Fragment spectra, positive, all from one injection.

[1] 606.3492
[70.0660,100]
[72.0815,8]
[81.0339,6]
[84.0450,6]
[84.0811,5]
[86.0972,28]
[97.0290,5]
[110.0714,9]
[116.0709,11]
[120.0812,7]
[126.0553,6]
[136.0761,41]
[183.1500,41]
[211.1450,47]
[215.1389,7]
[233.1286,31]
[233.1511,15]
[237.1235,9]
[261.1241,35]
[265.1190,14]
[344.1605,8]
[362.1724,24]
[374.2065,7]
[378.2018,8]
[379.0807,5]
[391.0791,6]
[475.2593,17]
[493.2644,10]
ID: C30H48N5O8+; most likely C30H47N5O8 as [M+H]+. No structure assigned. Retention time: 8.4 min.
Peak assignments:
m/z 70.0660 C4H8N+
m/z 72.0815 C4H10N+
m/z 81.0339 C5H5O+
m/z 84.0450 C4H6NO+
m/z 84.0811 C5H10N+
m/z 86.0972 C5H12N+
m/z 97.0290 C5H5O2+
m/z 110.0714 C5H8N3+
m/z 116.0709 C5H10NO2+
m/z 120.0812 C8H10N+
m/z 126.0553 C6H8NO2+
m/z 136.0761 C8H10NO+
m/z 183.1500 C10H19N2O+
m/z 211.1450 C11H19N2O2+
m/z 233.1511 C10H21N2O4+
m/z 261.1241 C14H17N2O3+
m/z 265.1190 C13H17N2O4+
m/z 362.1724 C18H24N3O5+

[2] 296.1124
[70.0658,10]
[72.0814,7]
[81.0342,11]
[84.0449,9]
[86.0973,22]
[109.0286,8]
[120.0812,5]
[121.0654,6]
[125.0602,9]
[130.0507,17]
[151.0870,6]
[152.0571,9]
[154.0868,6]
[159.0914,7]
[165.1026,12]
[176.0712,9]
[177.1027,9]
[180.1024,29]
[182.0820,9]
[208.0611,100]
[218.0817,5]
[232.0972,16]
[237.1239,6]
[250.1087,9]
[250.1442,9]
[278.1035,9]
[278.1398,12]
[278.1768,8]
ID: C14H18NO6+; most likely C14H17NO6 as [M+H]+. No structure assigned. Retention time: 8.4 min.
Peak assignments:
m/z 70.0658 C4H8N+
m/z 72.0814 C4H10N+
m/z 81.0342 C5H5O+
m/z 84.0449 C4H6NO+
m/z 86.0973 C5H12N+
m/z 109.0286 C6H5O2+
m/z 120.0812 C8H10N+
m/z 121.0654 C8H9O+
m/z 125.0602 C7H9O2+
m/z 130.0507 C5H8NO3+
m/z 154.0868 C8H12NO2+
m/z 176.0712 C10H10NO2+
m/z 180.1024 C10H14NO2+
m/z 182.0820 C9H12NO3+
m/z 208.0611 C10H10NO4+
m/z 218.0817 C12H12NO3+
m/z 232.0972 C13H14NO3+
m/z 250.1087 C13H16NO4+
m/z 278.1035 C14H16NO5+

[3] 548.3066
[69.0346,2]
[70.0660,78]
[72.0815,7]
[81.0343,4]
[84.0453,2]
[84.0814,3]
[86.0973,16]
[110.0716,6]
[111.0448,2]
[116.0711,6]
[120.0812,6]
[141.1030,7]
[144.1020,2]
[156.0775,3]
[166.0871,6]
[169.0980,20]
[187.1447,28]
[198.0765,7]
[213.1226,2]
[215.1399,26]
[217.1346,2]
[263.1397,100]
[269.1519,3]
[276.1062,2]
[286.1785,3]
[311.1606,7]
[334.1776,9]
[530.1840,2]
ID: C27H42N5O7+; most likely C27H41N5O7 as [M+H]+. No structure assigned. Class: Polypeptides. Retention time: 8.4 min.
Structure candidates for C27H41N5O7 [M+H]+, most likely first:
0.05 CCC(C)C(NC(=O)C(N)C(C)O)C(=O)NC(C)C(=O)N1CCCC1C(=O)NC(Cc1ccccc1)C(=O)O (in silico)
0.05 CC(C)CC(NC(=O)C(N)C(C)O)C(=O)NC(C)C(=O)N1CCCC1C(=O)NC(Cc1ccccc1)C(=O)O (in silico)
0.90 not listed
Peak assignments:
m/z 70.0660 C4H8N+
m/z 72.0815 C4H10N+
m/z 86.0973 C5H12N+
m/z 110.0716 C5H8N3+
m/z 116.0711 C5H10NO2+
m/z 120.0812 C8H10N+
m/z 141.1030 C7H13N2O+
m/z 166.0871 C9H12NO2+
m/z 169.0980 C8H13N2O2+
m/z 187.1447 C9H19N2O2+
m/z 198.0765 C9H12NO4+
m/z 215.1399 C10H19N2O3+
m/z 263.1397 C14H19N2O3+
m/z 334.1776 C17H24N3O4+

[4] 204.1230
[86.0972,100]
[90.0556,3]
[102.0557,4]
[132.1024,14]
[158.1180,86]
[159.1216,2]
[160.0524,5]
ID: The ion is C9H18NO4+. Retention time: 8.4 min.
Peak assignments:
m/z 86.0972 C5H12N+
m/z 102.0557 C4H8NO2+
m/z 132.1024 C6H14NO2+
m/z 158.1180 C8H16NO2+

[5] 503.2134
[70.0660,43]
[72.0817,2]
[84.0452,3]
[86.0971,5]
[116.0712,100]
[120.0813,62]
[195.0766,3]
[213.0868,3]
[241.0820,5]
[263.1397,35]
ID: The ion is C24H31N4O8+. Retention time: 8.4 min.
Peak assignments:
m/z 70.0660 C4H8N+
m/z 86.0971 C5H12N+
m/z 116.0712 C5H10NO2+
m/z 120.0813 C8H10N+
m/z 263.1397 C14H19N2O3+

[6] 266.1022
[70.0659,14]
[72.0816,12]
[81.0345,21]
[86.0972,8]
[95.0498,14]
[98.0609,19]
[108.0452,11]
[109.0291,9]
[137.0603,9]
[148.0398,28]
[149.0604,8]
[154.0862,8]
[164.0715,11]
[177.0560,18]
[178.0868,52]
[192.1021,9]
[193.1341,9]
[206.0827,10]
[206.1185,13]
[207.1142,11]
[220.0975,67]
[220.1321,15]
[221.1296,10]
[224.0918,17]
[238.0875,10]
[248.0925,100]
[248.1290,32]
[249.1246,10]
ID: C13H16NO5+; most likely C13H15NO5 as [M+H]+. No structure assigned. Retention time: 8.4 min.
Peak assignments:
m/z 70.0659 C4H8N+
m/z 72.0816 C4H10N+
m/z 81.0345 C5H5O+
m/z 86.0972 C5H12N+
m/z 95.0498 C6H7O+
m/z 98.0609 C5H8NO+
m/z 108.0452 C6H6NO+
m/z 109.0291 C6H5O2+
m/z 137.0603 C8H9O2+
m/z 148.0398 C8H6NO2+
m/z 149.0604 C9H9O2+
m/z 154.0862 C8H12NO2+
m/z 164.0715 C9H10NO2+
m/z 177.0560 C10H9O3+
m/z 178.0868 C10H12NO2+
m/z 192.1021 C11H14NO2+
m/z 206.0827 C11H12NO3+
m/z 220.0975 C12H14NO3+
m/z 248.0925 C13H14NO4+

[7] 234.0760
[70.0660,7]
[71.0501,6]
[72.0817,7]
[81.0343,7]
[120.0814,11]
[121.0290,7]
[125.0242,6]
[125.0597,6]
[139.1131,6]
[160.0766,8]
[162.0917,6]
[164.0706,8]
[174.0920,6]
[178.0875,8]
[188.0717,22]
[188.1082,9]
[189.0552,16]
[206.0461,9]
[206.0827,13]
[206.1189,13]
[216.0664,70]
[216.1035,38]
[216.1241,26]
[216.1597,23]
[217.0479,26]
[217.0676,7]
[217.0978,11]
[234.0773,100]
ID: The ion is C12H12NO4+. Retention time: 8.5 min.
Peak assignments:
m/z 70.0660 C4H8N+
m/z 71.0501 C4H7O+
m/z 81.0343 C5H5O+
m/z 120.0814 C8H10N+
m/z 121.0290 C7H5O2+
m/z 125.0242 C6H5O3+
m/z 125.0597 C7H9O2+
m/z 160.0766 C10H10NO+
m/z 162.0917 C10H12NO+
m/z 164.0706 C9H10NO2+
m/z 178.0875 C10H12NO2+
m/z 188.0717 C11H10NO2+
m/z 189.0552 C11H9O3+
m/z 206.0461 C10H8NO4+
m/z 206.0827 C11H12NO3+
m/z 216.0664 C12H10NO3+
m/z 234.0773 C12H12NO4+ precursor

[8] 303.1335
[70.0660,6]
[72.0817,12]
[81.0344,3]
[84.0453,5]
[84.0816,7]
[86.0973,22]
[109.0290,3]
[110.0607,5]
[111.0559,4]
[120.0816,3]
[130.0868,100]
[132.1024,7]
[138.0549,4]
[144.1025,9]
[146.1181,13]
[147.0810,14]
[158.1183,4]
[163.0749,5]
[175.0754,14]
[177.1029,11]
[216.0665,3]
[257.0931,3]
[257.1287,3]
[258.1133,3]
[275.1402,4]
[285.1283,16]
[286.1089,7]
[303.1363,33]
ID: The ion is C16H19N2O4+. Retention time: 8.5 min.
Peak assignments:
m/z 70.0660 C4H8N+
m/z 72.0817 C4H10N+
m/z 84.0453 C4H6NO+
m/z 84.0816 C5H10N+
m/z 86.0973 C5H12N+
m/z 110.0607 C6H8NO+
m/z 111.0559 C5H7N2O+
m/z 130.0868 C6H12NO2+
m/z 132.1024 C6H14NO2+
m/z 144.1025 C7H14NO2+
m/z 147.0810 C10H11O+
m/z 175.0754 C11H11O2+
m/z 177.1029 C10H13N2O+
m/z 286.1089 C16H16NO4+
m/z 303.1363 C16H19N2O4+ precursor

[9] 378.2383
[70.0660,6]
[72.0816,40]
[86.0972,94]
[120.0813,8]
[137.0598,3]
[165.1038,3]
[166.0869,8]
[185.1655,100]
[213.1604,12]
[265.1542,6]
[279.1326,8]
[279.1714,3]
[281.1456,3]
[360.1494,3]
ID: C20H32N3O4+; most likely C20H31N3O4 as [M+H]+. No structure assigned. Class: Polypeptides. Retention time: 8.5 min.
Structure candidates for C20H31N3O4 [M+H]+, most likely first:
0.44 Ile-Val-Phe, CCC(C)C(N)C(=O)NC(C(=O)NC(Cc1ccccc1)C(=O)O)C(C)C
0.04 Leu-Val-Phe, CC(C)CC(N)C(=O)NC(C(=O)NC(Cc1ccccc1)C(=O)O)C(C)C
0.03 Val-Ile-Phe, CCC(C)C(NC(=O)C(N)C(C)C)C(=O)NC(Cc1ccccc1)C(=O)O
0.49 not listed
Peak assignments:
m/z 70.0660 C4H8N+
m/z 72.0816 C4H10N+
m/z 86.0972 C5H12N+
m/z 120.0813 C8H10N+
m/z 166.0869 C9H12NO2+
m/z 185.1655 C10H21N2O+
m/z 213.1604 C11H21N2O2+

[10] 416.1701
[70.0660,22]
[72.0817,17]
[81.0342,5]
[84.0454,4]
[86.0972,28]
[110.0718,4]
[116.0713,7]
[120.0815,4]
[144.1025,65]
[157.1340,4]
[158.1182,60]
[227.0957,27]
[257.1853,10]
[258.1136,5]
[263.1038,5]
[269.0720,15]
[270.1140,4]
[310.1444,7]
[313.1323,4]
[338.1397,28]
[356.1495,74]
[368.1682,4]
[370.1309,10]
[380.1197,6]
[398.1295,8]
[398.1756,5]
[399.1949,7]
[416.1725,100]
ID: Precursor ion composition C22H26NO7+; no structure assigned. Retention time: 8.5 min.
Peak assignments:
m/z 70.0660 C4H8N+
m/z 72.0817 C4H10N+
m/z 81.0342 C5H5O+
m/z 84.0454 C4H6NO+
m/z 86.0972 C5H12N+
m/z 116.0713 C5H10NO2+
m/z 120.0815 C8H10N+
m/z 144.1025 C7H14NO2+
m/z 158.1182 C8H16NO2+
m/z 227.0957 C14H13NO2+•
m/z 258.1136 C15H16NO3+
m/z 270.1140 C16H16NO3+
m/z 310.1444 C19H20NO3+
m/z 338.1397 C20H20NO4+
m/z 356.1495 C20H22NO5+
m/z 370.1309 C20H20NO6+
m/z 416.1725 C22H26NO7+ precursor

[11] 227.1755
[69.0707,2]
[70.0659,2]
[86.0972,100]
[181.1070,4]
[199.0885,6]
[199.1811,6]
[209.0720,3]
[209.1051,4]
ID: The ion is C12H23N2O2+. Retention time: 8.5 min.
Peak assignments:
m/z 86.0972 C5H12N+
m/z 199.1811 C11H23N2O+

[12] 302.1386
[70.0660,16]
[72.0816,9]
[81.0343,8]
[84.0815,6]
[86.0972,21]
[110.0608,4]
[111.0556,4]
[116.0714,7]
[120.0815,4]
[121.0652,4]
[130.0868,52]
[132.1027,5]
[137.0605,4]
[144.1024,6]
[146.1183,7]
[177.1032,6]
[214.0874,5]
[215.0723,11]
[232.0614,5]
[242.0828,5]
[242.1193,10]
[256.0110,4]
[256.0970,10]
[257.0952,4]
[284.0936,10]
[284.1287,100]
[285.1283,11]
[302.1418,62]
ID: The ion is C17H20NO4+. Retention time: 8.5 min.
Peak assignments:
m/z 70.0660 C4H8N+
m/z 72.0816 C4H10N+
m/z 81.0343 C5H5O+
m/z 84.0815 C5H10N+
m/z 86.0972 C5H12N+
m/z 110.0608 C6H8NO+
m/z 116.0714 C5H10NO2+
m/z 120.0815 C8H10N+
m/z 121.0652 C8H9O+
m/z 130.0868 C6H12NO2+
m/z 132.1027 C6H14NO2+
m/z 137.0605 C8H9O2+
m/z 144.1024 C7H14NO2+
m/z 214.0874 C13H12NO2+
m/z 232.0614 C12H10NO4+
m/z 242.0828 C14H12NO3+
m/z 242.1193 C15H16NO2+
m/z 256.0970 C15H14NO3+
m/z 284.1287 C17H18NO3+
m/z 302.1418 C17H20NO4+ precursor

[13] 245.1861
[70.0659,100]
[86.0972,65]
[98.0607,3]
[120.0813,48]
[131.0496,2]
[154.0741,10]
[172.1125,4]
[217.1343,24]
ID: C12H25N2O3+; most likely C12H24N2O3 as [M+H]+. No structure assigned. Retention time: 8.5 min.
Structure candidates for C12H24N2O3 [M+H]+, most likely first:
0.08 Isoleucylisoleucine, CCC(C)C(N)C(=O)NC(C(=O)O)C(C)CC
0.06 H-Leu-Ile-OH, CCC(C)C(NC(=O)C(N)CC(C)C)C(=O)O
0.05 Leucylleucine, CC(C)CC(N)C(=O)NC(CC(C)C)C(=O)O
0.04 H-Ile-Leu-OH, CCC(C)C(N)C(=O)NC(CC(C)C)C(=O)O
0.77 not listed
Peak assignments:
m/z 70.0659 C4H8N+
m/z 86.0972 C5H12N+
m/z 120.0813 C8H10N+

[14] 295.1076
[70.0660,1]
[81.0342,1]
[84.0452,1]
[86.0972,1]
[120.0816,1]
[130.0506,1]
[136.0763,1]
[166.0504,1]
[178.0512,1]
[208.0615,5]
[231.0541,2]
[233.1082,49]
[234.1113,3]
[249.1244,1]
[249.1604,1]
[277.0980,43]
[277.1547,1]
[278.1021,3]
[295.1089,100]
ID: Level 4: C17H14N2O3 | [M+H]+. Retention time: 8.5 min.
Peak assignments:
m/z 233.1082 C16H13N2+
m/z 277.0980 C17H13N2O2+
m/z 295.1089 C17H15N2O3+ precursor

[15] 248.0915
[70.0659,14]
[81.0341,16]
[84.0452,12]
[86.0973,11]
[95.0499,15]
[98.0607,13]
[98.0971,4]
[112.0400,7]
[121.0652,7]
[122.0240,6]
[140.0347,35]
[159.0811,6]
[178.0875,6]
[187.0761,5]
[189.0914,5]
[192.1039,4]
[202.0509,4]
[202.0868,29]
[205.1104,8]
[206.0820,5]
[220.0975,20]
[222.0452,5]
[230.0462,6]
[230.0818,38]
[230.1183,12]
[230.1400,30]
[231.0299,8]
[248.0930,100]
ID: The ion is C13H14NO4+. Retention time: 8.5 min.
Structure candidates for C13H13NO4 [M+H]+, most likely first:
0.06 2-(furan-2-ylmethylamino)-2-(4-hydroxyphenyl)acetic acid, O=C(O)C(NCc1ccco1)c1ccc(O)cc1
0.06 2-(but-2-ynoylamino)-3-(4-hydroxyphenyl)propanoic acid, CC#CC(=O)NC(Cc1ccc(O)cc1)C(=O)O
0.88 not listed
Peak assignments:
m/z 70.0659 C4H8N+
m/z 81.0341 C5H5O+
m/z 84.0452 C4H6NO+
m/z 95.0499 C6H7O+
m/z 98.0607 C5H8NO+
m/z 112.0400 C5H6NO2+
m/z 121.0652 C8H9O+
m/z 122.0240 C6H4NO2+
m/z 140.0347 C6H6NO3+
m/z 159.0811 C11H11O+
m/z 178.0875 C10H12NO2+
m/z 187.0761 C12H11O2+
m/z 189.0914 C12H13O2+
m/z 202.0509 C11H8NO3+
m/z 202.0868 C12H12NO2+
m/z 206.0820 C11H12NO3+
m/z 220.0975 C12H14NO3+
m/z 230.0818 C13H12NO3+
m/z 248.0930 C13H14NO4+ precursor

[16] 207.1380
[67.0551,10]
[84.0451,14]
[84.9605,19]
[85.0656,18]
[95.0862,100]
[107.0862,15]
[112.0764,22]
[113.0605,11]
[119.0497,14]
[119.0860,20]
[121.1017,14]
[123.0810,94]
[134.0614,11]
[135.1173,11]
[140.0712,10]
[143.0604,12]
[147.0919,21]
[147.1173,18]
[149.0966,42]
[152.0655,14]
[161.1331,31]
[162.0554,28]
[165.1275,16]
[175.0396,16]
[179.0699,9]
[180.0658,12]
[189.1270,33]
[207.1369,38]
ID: The ion is C13H19O2+. Retention time: 8.5 min.
Peak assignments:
m/z 67.0551 C5H7+
m/z 85.0656 C5H9O+
m/z 95.0862 C7H11+
m/z 107.0862 C8H11+
m/z 113.0605 C6H9O2+
m/z 119.0497 C8H7O+
m/z 119.0860 C9H11+
m/z 121.1017 C9H13+
m/z 123.0810 C8H11O+
m/z 135.1173 C10H15+
m/z 147.1173 C11H15+
m/z 149.0966 C10H13O+
m/z 161.1331 C12H17+
m/z 165.1275 C11H17O+
m/z 207.1369 C13H19O2+ precursor

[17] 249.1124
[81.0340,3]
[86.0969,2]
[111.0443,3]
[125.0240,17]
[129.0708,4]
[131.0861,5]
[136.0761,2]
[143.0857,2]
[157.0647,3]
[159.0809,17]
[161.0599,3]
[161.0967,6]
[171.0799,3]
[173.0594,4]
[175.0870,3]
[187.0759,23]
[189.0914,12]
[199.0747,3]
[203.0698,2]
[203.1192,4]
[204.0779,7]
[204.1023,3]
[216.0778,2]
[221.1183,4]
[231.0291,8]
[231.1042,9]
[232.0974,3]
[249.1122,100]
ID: The ion is C14H17O4+. Retention time: 8.5 min.
Peak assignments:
m/z 81.0340 C5H5O+
m/z 111.0443 C6H7O2+
m/z 125.0240 C6H5O3+
m/z 129.0708 C10H9+
m/z 131.0861 C10H11+
m/z 143.0857 C11H11+
m/z 157.0647 C11H9O+
m/z 159.0809 C11H11O+
m/z 161.0599 C10H9O2+
m/z 161.0967 C11H13O+
m/z 187.0759 C12H11O2+
m/z 189.0914 C12H13O2+
m/z 221.1183 C13H17O3+
m/z 249.1122 C14H17O4+ precursor

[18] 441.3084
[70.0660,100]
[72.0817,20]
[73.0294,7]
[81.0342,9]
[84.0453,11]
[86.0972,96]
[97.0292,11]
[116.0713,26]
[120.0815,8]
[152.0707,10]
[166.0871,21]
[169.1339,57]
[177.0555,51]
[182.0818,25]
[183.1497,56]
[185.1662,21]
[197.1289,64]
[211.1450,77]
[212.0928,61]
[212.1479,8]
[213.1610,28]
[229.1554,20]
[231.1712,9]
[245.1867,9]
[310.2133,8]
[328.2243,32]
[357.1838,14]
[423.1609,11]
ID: C22H41N4O5+; most likely C22H40N4O5 as [M+H]+. No structure assigned. Retention time: 8.5 min.
Peak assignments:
m/z 70.0660 C4H8N+
m/z 72.0817 C4H10N+
m/z 73.0294 C3H5O2+
m/z 81.0342 C5H5O+
m/z 84.0453 C4H6NO+
m/z 86.0972 C5H12N+
m/z 97.0292 C5H5O2+
m/z 116.0713 C5H10NO2+
m/z 120.0815 C8H10N+
m/z 152.0707 C8H10NO2+
m/z 166.0871 C9H12NO2+
m/z 169.1339 C9H17N2O+
m/z 177.0555 C10H9O3+
m/z 182.0818 C9H12NO3+
m/z 183.1497 C10H19N2O+
m/z 185.1662 C10H21N2O+
m/z 197.1289 C10H17N2O2+
m/z 211.1450 C11H19N2O2+
m/z 212.0928 C10H14NO4+
m/z 213.1610 C11H21N2O2+
m/z 229.1554 C11H21N2O3+
m/z 231.1712 C11H23N2O3+
m/z 245.1867 C12H25N2O3+
m/z 310.2133 C16H28N3O3+
m/z 328.2243 C16H30N3O4+

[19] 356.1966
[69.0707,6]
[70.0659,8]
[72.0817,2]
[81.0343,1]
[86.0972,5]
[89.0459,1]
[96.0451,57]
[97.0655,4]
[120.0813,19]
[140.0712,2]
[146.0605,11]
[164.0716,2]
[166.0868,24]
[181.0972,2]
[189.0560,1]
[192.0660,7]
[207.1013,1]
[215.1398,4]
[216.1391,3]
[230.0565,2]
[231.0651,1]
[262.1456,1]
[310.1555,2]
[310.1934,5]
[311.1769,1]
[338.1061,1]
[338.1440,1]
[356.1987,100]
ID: C20H26N3O3+; most likely C20H25N3O3 as [M+H]+. No structure assigned. Class: Carboxylic acids and derivatives. Retention time: 8.5 min.
Peak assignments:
m/z 69.0707 C5H9+
m/z 70.0659 C4H8N+
m/z 86.0972 C5H12N+
m/z 96.0451 C5H6NO+
m/z 97.0655 C6H9O+
m/z 120.0813 C8H10N+
m/z 140.0712 C7H10NO2+
m/z 146.0605 C9H8NO+
m/z 166.0868 C9H12NO2+
m/z 192.0660 C10H10NO3+
m/z 215.1398 C10H19N2O3+
m/z 216.1391 C14H18NO+
m/z 310.1555 C18H20N3O2+
m/z 310.1934 C19H24N3O+
m/z 356.1987 C20H26N3O3+ precursor

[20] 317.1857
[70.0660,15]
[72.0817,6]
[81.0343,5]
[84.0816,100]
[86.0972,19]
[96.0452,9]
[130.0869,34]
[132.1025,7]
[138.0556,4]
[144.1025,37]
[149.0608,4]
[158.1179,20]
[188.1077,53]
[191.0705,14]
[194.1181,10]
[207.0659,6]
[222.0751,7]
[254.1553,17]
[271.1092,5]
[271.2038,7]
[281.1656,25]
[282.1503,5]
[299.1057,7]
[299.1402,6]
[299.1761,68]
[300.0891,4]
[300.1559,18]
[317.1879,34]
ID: C18H25N2O3+; most likely C18H24N2O3 as [M+H]+. No structure assigned. Retention time: 8.5 min.
Peak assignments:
m/z 70.0660 C4H8N+
m/z 72.0817 C4H10N+
m/z 81.0343 C5H5O+
m/z 84.0816 C5H10N+
m/z 86.0972 C5H12N+
m/z 96.0452 C5H6NO+
m/z 130.0869 C6H12NO2+
m/z 132.1025 C6H14NO2+
m/z 138.0556 C7H8NO2+
m/z 144.1025 C7H14NO2+
m/z 149.0608 C9H9O2+
m/z 158.1179 C8H16NO2+
m/z 188.1077 C12H14NO+
m/z 191.0705 C11H11O3+
m/z 194.1181 C11H16NO2+
m/z 254.1553 C17H20NO+
m/z 281.1656 C18H21N2O+
m/z 282.1503 C18H20NO2+
m/z 299.1761 C18H23N2O2+
m/z 317.1879 C18H25N2O3+ precursor

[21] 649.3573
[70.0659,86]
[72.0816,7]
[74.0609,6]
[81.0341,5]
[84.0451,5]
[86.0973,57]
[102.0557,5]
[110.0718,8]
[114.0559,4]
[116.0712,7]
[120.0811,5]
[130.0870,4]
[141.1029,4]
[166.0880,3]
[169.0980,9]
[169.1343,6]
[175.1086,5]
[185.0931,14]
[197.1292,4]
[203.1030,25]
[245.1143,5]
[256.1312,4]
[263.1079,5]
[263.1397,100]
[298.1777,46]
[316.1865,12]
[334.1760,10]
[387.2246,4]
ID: C31H49N6O9+; most likely C31H48N6O9 as [M+H]+. No structure assigned. Retention time: 8.5 min.
Peak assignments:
m/z 70.0659 C4H8N+
m/z 72.0816 C4H10N+
m/z 74.0609 C3H8NO+
m/z 81.0341 C5H5O+
m/z 84.0451 C4H6NO+
m/z 86.0973 C5H12N+
m/z 102.0557 C4H8NO2+
m/z 110.0718 C5H8N3+
m/z 116.0712 C5H10NO2+
m/z 120.0811 C8H10N+
m/z 130.0870 C6H12NO2+
m/z 169.0980 C8H13N2O2+
m/z 169.1343 C9H17N2O+
m/z 175.1086 C7H15N2O3+
m/z 185.0931 C8H13N2O3+
m/z 203.1030 C8H15N2O4+
m/z 245.1143 C10H17N2O5+
m/z 256.1312 C11H18N3O4+
m/z 263.1079 C18H15O2+
m/z 263.1397 C14H19N2O3+
m/z 298.1777 C14H24N3O4+
m/z 316.1865 C12H24N6O4+•
m/z 387.2246 C17H31N4O6+

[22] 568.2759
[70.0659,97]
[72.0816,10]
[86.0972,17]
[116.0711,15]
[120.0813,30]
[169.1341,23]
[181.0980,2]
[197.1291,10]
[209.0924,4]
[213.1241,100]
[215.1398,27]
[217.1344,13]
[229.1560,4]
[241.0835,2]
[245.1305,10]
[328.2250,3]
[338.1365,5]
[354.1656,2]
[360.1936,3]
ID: C29H38N5O7+; most likely C29H37N5O7 as [M+H]+. No structure assigned. Retention time: 8.5 min.
Structure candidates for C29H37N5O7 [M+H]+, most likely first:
0.21 O=C1CCC(C(=O)N2CCCC2C(=O)NC(Cc2ccccc2)C(=O)N2CCCC2C(=O)N2CCCC2C(=O)O)N1 (in silico)
0.79 not listed
Peak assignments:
m/z 70.0659 C4H8N+
m/z 72.0816 C4H10N+
m/z 86.0972 C5H12N+
m/z 116.0711 C5H10NO2+
m/z 120.0813 C8H10N+
m/z 169.1341 C9H17N2O+
m/z 197.1291 C10H17N2O2+
m/z 213.1241 C10H17N2O3+
m/z 215.1398 C10H19N2O3+
m/z 217.1344 C13H17N2O+
m/z 229.1560 C11H21N2O3+
m/z 245.1305 C14H17N2O2+
m/z 338.1365 C15H20N3O6+

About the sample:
Source given for the study: cereal vinegar sediment (food)
Instrument: Q Exactive HF-X
Extract: 80% methanol
Method: positive mode, HSS T3, Q Exactive HF-X
Material: cereal vinegar sediment
Project: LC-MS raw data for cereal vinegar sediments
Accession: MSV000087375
